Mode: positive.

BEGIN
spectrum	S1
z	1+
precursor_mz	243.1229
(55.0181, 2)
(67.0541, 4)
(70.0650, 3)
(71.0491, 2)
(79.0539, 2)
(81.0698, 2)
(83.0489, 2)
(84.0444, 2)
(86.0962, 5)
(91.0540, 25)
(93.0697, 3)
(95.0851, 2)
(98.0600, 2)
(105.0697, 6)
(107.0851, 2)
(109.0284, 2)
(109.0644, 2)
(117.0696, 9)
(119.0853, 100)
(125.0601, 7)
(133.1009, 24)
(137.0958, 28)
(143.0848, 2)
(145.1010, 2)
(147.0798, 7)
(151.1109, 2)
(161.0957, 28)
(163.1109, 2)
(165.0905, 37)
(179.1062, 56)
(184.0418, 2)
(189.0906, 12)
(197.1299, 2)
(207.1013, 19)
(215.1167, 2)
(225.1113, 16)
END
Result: Composition C12H19O5+; not identified further. Observed at 236 s.
Peaks:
- 225.1113 C12H17O4+
- 207.1013 C12H15O3+
- 189.0906 C12H13O2+
- 179.1062 C11H15O2+
- 165.0905 C10H13O2+
- 161.0957 C11H13O+
- 147.0798 C10H11O+
- 137.0958 C9H13O+
- 133.1009 C10H13+
- 125.0601 C7H9O2+
- 119.0853 C9H11+
- 117.0696 C9H9+
- 105.0697 C8H9+
- 91.0540 C7H7+
- 67.0541 C5H7+

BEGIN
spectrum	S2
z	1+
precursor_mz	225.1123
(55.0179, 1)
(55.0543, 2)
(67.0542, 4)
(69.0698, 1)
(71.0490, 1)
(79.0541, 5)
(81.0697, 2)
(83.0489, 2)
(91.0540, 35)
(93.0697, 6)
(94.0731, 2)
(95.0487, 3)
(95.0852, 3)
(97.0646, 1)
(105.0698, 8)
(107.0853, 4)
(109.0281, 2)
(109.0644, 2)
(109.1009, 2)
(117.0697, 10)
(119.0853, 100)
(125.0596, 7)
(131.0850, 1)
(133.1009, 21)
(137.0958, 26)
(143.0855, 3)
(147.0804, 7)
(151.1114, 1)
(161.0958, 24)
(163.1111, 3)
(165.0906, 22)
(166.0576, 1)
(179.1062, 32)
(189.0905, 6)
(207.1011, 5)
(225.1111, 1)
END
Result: Composition C12H17O4+; not identified further. Observed at 237 s.
Peaks:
- 225.1111 C12H17O4+ precursor
- 207.1011 C12H15O3+
- 189.0905 C12H13O2+
- 179.1062 C11H15O2+
- 165.0906 C10H13O2+
- 161.0958 C11H13O+
- 147.0804 C10H11O+
- 137.0958 C9H13O+
- 133.1009 C10H13+
- 125.0596 C7H9O2+
- 119.0853 C9H11+
- 117.0697 C9H9+
- 107.0853 C8H11+
- 105.0698 C8H9+
- 93.0697 C7H9+
- 91.0540 C7H7+
- 79.0541 C6H7+
- 67.0542 C5H7+

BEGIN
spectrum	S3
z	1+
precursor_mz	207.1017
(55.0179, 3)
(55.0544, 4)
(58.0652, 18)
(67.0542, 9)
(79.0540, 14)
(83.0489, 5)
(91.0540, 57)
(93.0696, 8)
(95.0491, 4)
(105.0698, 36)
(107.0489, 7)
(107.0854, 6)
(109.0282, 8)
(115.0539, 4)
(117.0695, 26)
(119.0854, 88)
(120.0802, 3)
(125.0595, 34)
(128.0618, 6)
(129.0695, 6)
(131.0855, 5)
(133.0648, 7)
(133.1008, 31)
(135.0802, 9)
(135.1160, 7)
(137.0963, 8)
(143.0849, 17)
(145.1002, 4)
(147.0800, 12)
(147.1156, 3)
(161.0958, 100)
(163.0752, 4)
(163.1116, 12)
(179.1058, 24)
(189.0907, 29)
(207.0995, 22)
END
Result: Composition C12H15O3+; not identified further. Observed at 238 s.
Peaks:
- 207.0995 C12H15O3+ precursor
- 189.0907 C12H13O2+
- 179.1058 C11H15O2+
- 163.1116 C11H15O+
- 161.0958 C11H13O+
- 147.0800 C10H11O+
- 143.0849 C11H11+
- 137.0963 C9H13O+
- 135.1160 C10H15+
- 135.0802 C9H11O+
- 133.1008 C10H13+
- 133.0648 C9H9O+
- 131.0855 C10H11+
- 129.0695 C10H9+
- 125.0595 C7H9O2+
- 119.0854 C9H11+
- 117.0695 C9H9+
- 109.0282 C6H5O2+
- 107.0854 C8H11+
- 107.0489 C7H7O+
- 105.0698 C8H9+
- 95.0491 C6H7O+
- 93.0696 C7H9+
- 91.0540 C7H7+
- 83.0489 C5H7O+
- 79.0540 C6H7+
- 67.0542 C5H7+

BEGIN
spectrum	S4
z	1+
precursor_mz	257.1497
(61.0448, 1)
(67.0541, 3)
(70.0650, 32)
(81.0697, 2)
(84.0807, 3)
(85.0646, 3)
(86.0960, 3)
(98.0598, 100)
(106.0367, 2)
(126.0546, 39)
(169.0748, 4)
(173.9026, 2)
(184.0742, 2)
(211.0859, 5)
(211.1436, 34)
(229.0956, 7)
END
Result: C12H21N2O4+; most likely C12H20N2O4 as [M+H]+. No structure assigned. Likely class: Carboxylic acids and derivatives. Observed at 238 s.
Peaks:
- 211.1436 C11H19N2O2+
- 126.0546 C6H8NO2+
- 98.0598 C5H8NO+
- 70.0650 C4H8N+
Structure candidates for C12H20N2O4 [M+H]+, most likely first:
- CCC(C)C(NC(=O)CN1CCCC1=O)C(=O)O (16%)
- CCC(C)C(NC(=O)C1CCCN1C=O)C(=O)O (in silico) (12%)
- not listed (72%)

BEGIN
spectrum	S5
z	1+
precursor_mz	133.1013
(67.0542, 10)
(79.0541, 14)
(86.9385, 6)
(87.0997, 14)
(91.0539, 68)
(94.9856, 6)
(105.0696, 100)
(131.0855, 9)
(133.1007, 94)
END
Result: Composition C10H13+; not identified further. May be an in-source fragment. Observed at 240 s.
Peaks:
- 133.1007 C10H13+ precursor
- 105.0696 C8H9+
- 91.0539 C7H7+
- 79.0541 C6H7+
- 67.0542 C5H7+

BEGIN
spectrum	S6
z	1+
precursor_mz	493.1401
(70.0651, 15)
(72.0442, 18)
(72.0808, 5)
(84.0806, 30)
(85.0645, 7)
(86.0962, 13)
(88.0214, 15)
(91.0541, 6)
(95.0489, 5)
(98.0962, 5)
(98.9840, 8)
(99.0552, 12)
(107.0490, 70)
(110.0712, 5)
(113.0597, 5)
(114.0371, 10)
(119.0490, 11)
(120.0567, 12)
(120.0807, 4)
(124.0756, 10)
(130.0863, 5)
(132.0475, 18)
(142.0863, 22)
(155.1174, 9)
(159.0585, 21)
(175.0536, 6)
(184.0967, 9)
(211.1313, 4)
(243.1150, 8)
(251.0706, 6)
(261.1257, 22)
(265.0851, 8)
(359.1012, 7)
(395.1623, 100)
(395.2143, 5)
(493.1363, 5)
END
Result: C19H30N2O9PS+; most likely C19H29N2O9PS as [M+H]+. No structure assigned. Likely class: Carboxylic acids and derivatives. Observed at 242 s.
Peaks:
- 493.1363 C19H30N2O9PS+ precursor
- 395.1623 C19H27N2O5S+
- 359.1012 C11H24N2O7PS+
- 251.0706 C16H11O3+
- 184.0967 C9H14NO3+
- 159.0585 C6H11N2OS+
- 155.1174 C8H15N2O+
- 142.0863 C7H12NO2+
- 132.0475 C5H10NOS+
- 130.0863 C6H12NO2+
- 124.0756 C7H10NO+
- 120.0807 C8H10N+
- 119.0490 C8H7O+
- 114.0371 C5H8NS+
- 113.0597 C6H9O2+
- 107.0490 C7H7O+
- 99.0552 C4H7N2O+
- 98.9840 H4O4P+
- 98.0962 C6H12N+
- 95.0489 C6H7O+
- 91.0541 C7H7+
- 88.0214 C3H6NS+
- 86.0962 C5H12N+
- 85.0645 C5H9O+
- 84.0806 C5H10N+
- 72.0808 C4H10N+
- 72.0442 C3H6NO+
- 70.0651 C4H8N+
Structure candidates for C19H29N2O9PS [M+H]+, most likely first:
- CC(C)(COP(=O)(O)O)C(O)C(=O)NCCC(=O)NCCSC(=O)Cc1ccc(O)cc1 (in silico) (19%)
- not listed (81%)

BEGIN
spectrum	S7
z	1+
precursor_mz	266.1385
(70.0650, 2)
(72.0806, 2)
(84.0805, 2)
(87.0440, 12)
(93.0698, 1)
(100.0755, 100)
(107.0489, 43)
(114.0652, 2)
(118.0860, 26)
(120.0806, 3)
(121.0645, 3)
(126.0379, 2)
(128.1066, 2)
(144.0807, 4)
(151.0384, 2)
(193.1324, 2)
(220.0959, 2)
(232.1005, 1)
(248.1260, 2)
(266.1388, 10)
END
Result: Composition C14H20NO4+; not identified further. Observed at 243 s.
Peaks:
- 266.1388 C14H20NO4+ precursor
- 118.0860 C5H12NO2+
- 107.0489 C7H7O+
- 100.0755 C5H10NO+
- 87.0440 C4H7O2+

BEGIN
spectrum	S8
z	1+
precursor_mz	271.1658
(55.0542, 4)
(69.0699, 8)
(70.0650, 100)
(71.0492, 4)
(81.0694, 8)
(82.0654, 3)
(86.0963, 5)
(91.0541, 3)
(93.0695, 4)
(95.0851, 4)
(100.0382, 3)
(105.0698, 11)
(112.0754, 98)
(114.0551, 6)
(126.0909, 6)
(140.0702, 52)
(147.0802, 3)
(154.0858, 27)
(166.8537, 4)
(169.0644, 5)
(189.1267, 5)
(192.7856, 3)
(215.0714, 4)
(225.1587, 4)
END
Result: C13H23N2O4+; most likely C13H22N2O4 as [M+H]+. No structure assigned. Likely class: Carboxylic acids and derivatives. Observed at 247 s.
Peaks:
- 225.1587 C12H21N2O2+
- 154.0858 C8H12NO2+
- 140.0702 C7H10NO2+
- 126.0909 C7H12NO+
- 114.0551 C5H8NO2+
- 112.0754 C6H10NO+
- 105.0698 C8H9+
- 93.0695 C7H9+
- 86.0963 C5H12N+
- 81.0694 C6H9+
- 71.0492 C4H7O+
- 70.0650 C4H8N+
- 69.0699 C5H9+

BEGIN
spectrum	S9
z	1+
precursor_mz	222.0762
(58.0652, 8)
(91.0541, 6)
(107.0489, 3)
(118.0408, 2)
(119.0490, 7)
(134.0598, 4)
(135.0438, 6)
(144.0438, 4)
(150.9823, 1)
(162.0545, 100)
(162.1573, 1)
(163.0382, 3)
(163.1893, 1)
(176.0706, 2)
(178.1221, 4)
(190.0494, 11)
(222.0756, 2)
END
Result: Tentative composition C11H12NO4+. Observed at 250 s.
Peaks:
- 222.0756 C11H12NO4+ precursor
- 190.0494 C10H8NO3+
- 162.0545 C9H8NO2+
- 144.0438 C9H6NO+
- 135.0438 C8H7O2+
- 119.0490 C8H7O+
- 91.0541 C7H7+
- 58.0652 C3H8N+
Structure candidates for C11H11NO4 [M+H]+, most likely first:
- Methyl 5-hydroxyoxindole-3-acetate, COC(=O)CC1C(=O)Nc2ccc(O)cc21 (12%)
- not listed (88%)

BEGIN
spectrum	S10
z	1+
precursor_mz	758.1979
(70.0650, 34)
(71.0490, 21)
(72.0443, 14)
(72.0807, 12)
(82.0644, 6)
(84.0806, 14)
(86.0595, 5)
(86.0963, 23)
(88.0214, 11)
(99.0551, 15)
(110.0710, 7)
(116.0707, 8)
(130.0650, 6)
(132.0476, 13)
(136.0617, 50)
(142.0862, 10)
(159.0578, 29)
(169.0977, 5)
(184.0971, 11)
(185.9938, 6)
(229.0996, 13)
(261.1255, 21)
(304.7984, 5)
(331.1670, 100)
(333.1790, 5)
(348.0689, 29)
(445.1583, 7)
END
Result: C25H42N7O14P2S+; most likely C25H41N7O14P2S as [M+H]+. No structure assigned. Likely class: Fatty Acyls. Observed at 250 s.
Peaks:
- 159.0578 C6H11N2OS+
- 142.0862 C7H12NO2+
- 136.0617 C5H6N5+
- 132.0476 C5H10NOS+
- 116.0707 C5H10NO2+
- 110.0710 C5H8N3+
- 99.0551 C4H7N2O+
- 88.0214 C3H6NS+
- 86.0963 C5H12N+
- 86.0595 C4H8NO+
- 84.0806 C5H10N+
- 82.0644 C5H8N+
- 72.0807 C4H10N+
- 72.0443 C3H6NO+
- 71.0490 C4H7O+
- 70.0650 C4H8N+
Structure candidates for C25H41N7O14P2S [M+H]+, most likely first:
- CCCC(=O)SCCNC(=O)CCNC(=O)C(O)C(C)(C)COP(=O)(O)OP(=O)(O)OCC1OC(n2cnc3c(N)ncnc32)C(O)C1O (in silico) (18%)
- not listed (82%)

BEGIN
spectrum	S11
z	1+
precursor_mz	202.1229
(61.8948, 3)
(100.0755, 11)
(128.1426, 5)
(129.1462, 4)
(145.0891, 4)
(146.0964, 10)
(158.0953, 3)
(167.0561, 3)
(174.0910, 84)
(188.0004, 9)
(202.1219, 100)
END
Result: Composition C13H16NO+; not identified further. Observed at 251 s.
Peaks:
- 202.1219 C13H16NO+ precursor
- 174.0910 C11H12NO+
- 146.0964 C10H12N+
- 100.0755 C5H10NO+

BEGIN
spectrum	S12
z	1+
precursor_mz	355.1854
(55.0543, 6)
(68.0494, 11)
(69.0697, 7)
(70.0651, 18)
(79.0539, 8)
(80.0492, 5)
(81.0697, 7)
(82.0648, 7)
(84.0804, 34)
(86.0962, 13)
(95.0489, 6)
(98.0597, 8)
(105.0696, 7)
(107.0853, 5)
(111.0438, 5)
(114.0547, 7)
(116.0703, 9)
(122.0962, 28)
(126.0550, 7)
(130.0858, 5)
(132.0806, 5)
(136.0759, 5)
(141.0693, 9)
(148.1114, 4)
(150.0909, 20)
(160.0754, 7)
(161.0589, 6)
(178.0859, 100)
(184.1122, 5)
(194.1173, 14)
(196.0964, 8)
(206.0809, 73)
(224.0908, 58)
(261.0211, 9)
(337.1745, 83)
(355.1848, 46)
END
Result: C17H27N2O6+; most likely C17H26N2O6 as [M+H]+. No structure assigned. Likely class: Carboxylic acids and derivatives. Observed at 252 s.
Peaks:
- 355.1848 C17H27N2O6+ precursor
- 337.1745 C17H25N2O5+
- 224.0908 C11H14NO4+
- 206.0809 C11H12NO3+
- 196.0964 C10H14NO3+
- 194.1173 C11H16NO2+
- 184.1122 C13H14N+
- 178.0859 C10H12NO2+
- 161.0589 C10H9O2+
- 160.0754 C10H10NO+
- 150.0909 C9H12NO+
- 148.1114 C10H14N+
- 141.0693 C11H9+
- 136.0759 C8H10NO+
- 132.0806 C9H10N+
- 130.0858 C6H12NO2+
- 126.0550 C6H8NO2+
- 122.0962 C8H12N+
- 116.0703 C5H10NO2+
- 114.0547 C5H8NO2+
- 111.0438 C6H7O2+
- 107.0853 C8H11+
- 105.0696 C8H9+
- 98.0597 C5H8NO+
- 95.0489 C6H7O+
- 86.0962 C5H12N+
- 84.0804 C5H10N+
- 82.0648 C5H8N+
- 81.0697 C6H9+
- 80.0492 C5H6N+
- 79.0539 C6H7+
- 70.0651 C4H8N+
- 69.0697 C5H9+
- 68.0494 C4H6N+
- 55.0543 C4H7+

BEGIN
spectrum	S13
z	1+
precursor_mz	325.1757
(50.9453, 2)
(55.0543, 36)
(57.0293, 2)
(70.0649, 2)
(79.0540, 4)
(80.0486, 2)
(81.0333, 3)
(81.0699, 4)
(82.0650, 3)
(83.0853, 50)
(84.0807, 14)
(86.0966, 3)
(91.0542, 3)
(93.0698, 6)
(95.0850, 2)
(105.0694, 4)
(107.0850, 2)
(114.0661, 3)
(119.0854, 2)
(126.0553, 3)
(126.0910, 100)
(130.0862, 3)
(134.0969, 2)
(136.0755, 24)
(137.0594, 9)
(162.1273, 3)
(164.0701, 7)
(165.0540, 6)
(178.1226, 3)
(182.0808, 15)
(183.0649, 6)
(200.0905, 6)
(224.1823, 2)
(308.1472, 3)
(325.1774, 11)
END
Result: Tentative composition C16H25N2O5+. Observed at 252 s.
Peaks:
- 325.1774 C16H25N2O5+ precursor
- 200.0905 C9H14NO4+
- 183.0649 C9H11O4+
- 182.0808 C9H12NO3+
- 165.0540 C9H9O3+
- 164.0701 C9H10NO2+
- 137.0594 C8H9O2+
- 136.0755 C8H10NO+
- 126.0910 C7H12NO+
- 105.0694 C8H9+
- 93.0698 C7H9+
- 84.0807 C5H10N+
- 83.0853 C6H11+
- 79.0540 C6H7+
- 55.0543 C4H7+

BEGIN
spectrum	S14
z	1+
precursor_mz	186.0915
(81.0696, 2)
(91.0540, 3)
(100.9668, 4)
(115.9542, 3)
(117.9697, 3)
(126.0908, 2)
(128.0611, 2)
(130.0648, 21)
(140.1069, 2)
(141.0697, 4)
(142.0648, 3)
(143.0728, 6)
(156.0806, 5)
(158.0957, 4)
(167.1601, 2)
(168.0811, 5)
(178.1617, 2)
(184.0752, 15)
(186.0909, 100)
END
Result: Best formula C12H11NO as [M+H]+; not identified further. Observed at 255 s.
Peaks:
- 186.0909 C12H12NO+ precursor
- 168.0811 C12H10N+
- 158.0957 C11H12N+
- 156.0806 C11H10N+
- 143.0728 C10H9N+•
- 142.0648 C10H8N+
- 141.0697 C11H9+
- 130.0648 C9H8N+
- 91.0540 C7H7+
- 81.0696 C6H9+

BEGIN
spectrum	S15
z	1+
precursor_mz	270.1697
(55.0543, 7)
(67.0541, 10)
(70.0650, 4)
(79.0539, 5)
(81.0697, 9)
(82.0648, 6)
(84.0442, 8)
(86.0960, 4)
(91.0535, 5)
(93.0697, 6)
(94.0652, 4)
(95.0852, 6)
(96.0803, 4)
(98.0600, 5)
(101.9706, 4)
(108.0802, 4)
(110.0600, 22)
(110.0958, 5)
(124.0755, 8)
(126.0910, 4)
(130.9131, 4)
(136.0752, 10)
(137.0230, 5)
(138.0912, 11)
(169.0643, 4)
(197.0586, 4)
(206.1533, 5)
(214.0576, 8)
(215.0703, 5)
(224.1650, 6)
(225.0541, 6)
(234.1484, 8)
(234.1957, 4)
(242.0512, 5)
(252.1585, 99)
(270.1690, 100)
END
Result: Composition C14H24NO4+; not identified further. Observed at 257 s.
Peaks:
- 270.1690 C14H24NO4+ precursor
- 252.1585 C14H22NO3+
- 234.1484 C14H20NO2+
- 224.1650 C13H22NO2+
- 206.1533 C13H20NO+
- 138.0912 C8H12NO+
- 137.0230 C7H5O3+
- 136.0752 C8H10NO+
- 124.0755 C7H10NO+
- 110.0958 C7H12N+
- 110.0600 C6H8NO+
- 108.0802 C7H10N+
- 98.0600 C5H8NO+
- 96.0803 C6H10N+
- 95.0852 C7H11+
- 93.0697 C7H9+
- 91.0535 C7H7+
- 84.0442 C4H6NO+
- 82.0648 C5H8N+
- 81.0697 C6H9+
- 79.0539 C6H7+
- 70.0650 C4H8N+
- 67.0541 C5H7+
- 55.0543 C4H7+

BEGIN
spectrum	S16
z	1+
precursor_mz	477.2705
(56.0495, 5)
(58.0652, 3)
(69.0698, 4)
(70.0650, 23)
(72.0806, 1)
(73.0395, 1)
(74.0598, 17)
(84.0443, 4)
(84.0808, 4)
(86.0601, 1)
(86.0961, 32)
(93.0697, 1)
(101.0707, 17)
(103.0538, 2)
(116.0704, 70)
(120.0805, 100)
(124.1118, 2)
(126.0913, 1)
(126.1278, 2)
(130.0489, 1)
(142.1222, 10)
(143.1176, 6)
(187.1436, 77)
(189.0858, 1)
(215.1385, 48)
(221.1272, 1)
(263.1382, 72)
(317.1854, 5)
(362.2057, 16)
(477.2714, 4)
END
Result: C24H37N4O6+; most likely C24H36N4O6 as [M+H]+. No structure assigned. Likely class: Polypeptides. Observed at 257 s.
Peaks:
- 477.2714 C24H37N4O6+ precursor
- 362.2057 C19H28N3O4+
- 317.1854 C18H25N2O3+
- 263.1382 C14H19N2O3+
- 215.1385 C10H19N2O3+
- 187.1436 C9H19N2O2+
- 143.1176 C7H15N2O+
- 142.1222 C8H16NO+
- 120.0805 C8H10N+
- 116.0704 C5H10NO2+
- 101.0707 C4H9N2O+
- 86.0961 C5H12N+
- 84.0443 C4H6NO+
- 74.0598 C3H8NO+
- 70.0650 C4H8N+
- 56.0495 C3H6N+
Structure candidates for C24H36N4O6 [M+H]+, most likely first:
- CCC(C)C(NC(=O)C(N)C(C)O)C(=O)NC(Cc1ccccc1)C(=O)N1CCCC1C(=O)O (in silico) (19%)
- CC(C)CC(NC(=O)C(N)C(C)O)C(=O)NC(Cc1ccccc1)C(=O)N1CCCC1C(=O)O (in silico) (3%)
- not listed (78%)

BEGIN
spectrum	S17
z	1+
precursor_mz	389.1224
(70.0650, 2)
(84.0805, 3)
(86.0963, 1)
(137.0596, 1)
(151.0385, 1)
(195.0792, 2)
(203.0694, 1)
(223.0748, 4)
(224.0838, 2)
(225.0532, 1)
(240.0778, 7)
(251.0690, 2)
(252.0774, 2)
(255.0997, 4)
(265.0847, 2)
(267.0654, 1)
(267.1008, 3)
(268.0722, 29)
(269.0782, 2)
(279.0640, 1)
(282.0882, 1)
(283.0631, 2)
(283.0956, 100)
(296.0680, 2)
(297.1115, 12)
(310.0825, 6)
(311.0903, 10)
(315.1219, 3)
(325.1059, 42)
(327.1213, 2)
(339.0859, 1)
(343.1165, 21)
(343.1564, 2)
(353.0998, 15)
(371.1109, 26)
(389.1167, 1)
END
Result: C20H21O8+; most likely C20H20O8 as [M+H]+. No structure assigned. Observed at 257 s.
Peaks:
- 371.1109 C20H19O7+
- 353.0998 C20H17O6+
- 343.1165 C19H19O6+
- 325.1059 C19H17O5+
- 311.0903 C18H15O5+
- 297.1115 C18H17O4+
- 283.0956 C17H15O4+
- 268.0722 C16H12O4+•

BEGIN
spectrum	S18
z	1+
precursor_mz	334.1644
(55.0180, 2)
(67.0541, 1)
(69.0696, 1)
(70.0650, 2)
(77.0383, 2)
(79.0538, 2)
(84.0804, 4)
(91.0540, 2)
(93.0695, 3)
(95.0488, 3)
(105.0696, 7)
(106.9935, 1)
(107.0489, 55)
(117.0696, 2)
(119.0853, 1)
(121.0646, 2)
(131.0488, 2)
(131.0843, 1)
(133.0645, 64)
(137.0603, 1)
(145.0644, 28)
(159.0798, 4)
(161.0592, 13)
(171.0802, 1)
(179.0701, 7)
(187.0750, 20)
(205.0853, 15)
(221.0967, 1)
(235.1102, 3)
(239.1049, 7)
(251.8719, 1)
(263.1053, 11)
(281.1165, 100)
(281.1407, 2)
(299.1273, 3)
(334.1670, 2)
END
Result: C18H24NO5+; most likely C18H20O5 as [M+NH4]+. No structure assigned. Observed at 257 s.
Peaks:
- 334.1670 C18H24NO5+ precursor
- 281.1165 C18H17O3+
- 263.1053 C18H15O2+
- 205.0853 C12H13O3+
- 187.0750 C12H11O2+
- 179.0701 C10H11O3+
- 161.0592 C10H9O2+
- 159.0798 C11H11O+
- 145.0644 C10H9O+
- 133.0645 C9H9O+
- 107.0489 C7H7O+
- 105.0696 C8H9+

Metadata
Species: Mus musculus
Mass spectrometer: Q Exactive
This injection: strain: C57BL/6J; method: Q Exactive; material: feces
Dataset: Hyperglycemic Gut Antibiotic Resilience
